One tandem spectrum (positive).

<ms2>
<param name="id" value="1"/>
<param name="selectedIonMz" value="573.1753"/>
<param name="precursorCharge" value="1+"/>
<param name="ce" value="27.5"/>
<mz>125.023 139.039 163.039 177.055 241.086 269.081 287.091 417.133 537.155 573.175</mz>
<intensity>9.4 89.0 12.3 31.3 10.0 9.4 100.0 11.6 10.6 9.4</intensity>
<ion>"C6H5O3+" "C7H7O3+" "C9H7O3+" "C10H9O3+" "C15H13O3+" "C16H13O4+" "C16H15O5+" "C25H21O6+" "C32H25O8+" "precursor"</ion>
</ms2>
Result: Ion formula probably C32H29O10+. (p = 0.83).

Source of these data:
Study organism: Lespedeza thunbergii subsp. Formosa
Instrument: Q Exactive
Dataset: Reference metabolome of Lespedeza thunbergii subsp. Formosa, several tissues, redundant spectra removed
